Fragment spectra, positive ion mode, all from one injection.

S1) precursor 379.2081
strong (>30%): 120.0810 [C8H10N+] 166.0864 [C9H12NO2+] 295.1654 [C15H23N2O4+ loss of CH8O4]
medium (5-30%): 70.0654 [C4H8N+] 72.0810 [C4H10N+] 84.0809 [C5H10N+] 86.0965 [C5H12N+] 150.0586 150.0915 [C9H12NO+] 196.0973 [C10H14NO3+] 217.1546 [C10H21N2O3+] 296.1688 325.1756 [C16H25N2O5+ loss of 3 H2O] 343.1866 [C16H27N2O6+ loss of 2 H2O]
Annotation?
Ion C16H31N2O8+, likely [M+H]+ of C16H30N2O8; structure open. Likely class: Carboxylic acids and derivatives. (p = 0.95). Retention 31 s.
Structure candidates for C16H30N2O8 [M+H]+, most likely first: CC(C)C(NC(=O)C(NCC(=O)C(O)C(O)C(O)CO)C(C)C)C(=O)O (in silico) (0.12) | CC(C)C(NC(=O)C(NCC1(O)OC(CO)C(O)C1O)C(C)C)C(=O)O (in silico) (0.04) | something else (0.84)

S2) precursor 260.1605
strong (>30%): 83.0605 [C4H7N2+] 84.0445 [C4H6NO+] 86.0965 [C5H12N+] 197.1289 [C10H17N2O2+ loss of CH5NO2] 242.1499 [C11H20N3O3+ loss of H2O] 243.1340 [C11H19N2O4+ loss of NH3]
medium (5-30%): 101.0710 [C4H9N2O+] 129.0661 [C5H9N2O2+] 132.1022 [C6H14NO2+] 143.1181 [C7H15N2O+] 157.1336 [C8H17N2O+] 196.1449 [C10H18N3O+ loss of CH2O2 + H2O] 198.1324 243.1532
What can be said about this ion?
Ion C11H22N3O4+, likely [M+H]+ of C11H21N3O4; structure open. Likely class: Carboxylic acids and derivatives. (p = 1.00). Retention 31 s.
Structure candidates for C11H21N3O4 [M+H]+, most likely first: Gln-Ile, CCC(C)C(NC(=O)C(N)CCC(N)=O)C(=O)O (0.10) | Gln-Leu, CC(C)CC(NC(=O)C(N)CCC(N)=O)C(=O)O (0.06) | something else (0.84)

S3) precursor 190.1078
strong (>30%): 86.0965 [C5H12N+] 132.1022 [C6H14NO2+ loss of C2H2O2] 143.1181
medium (5-30%): 75.0555 87.0998 133.1055 144.1213
weak (<5%): 69.0702 [C5H9+]
Which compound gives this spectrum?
Composition C8H16NO4+; not identified further. Likely class: Carboxylic acids and derivatives. (p = 1.00). Retention 32 s.
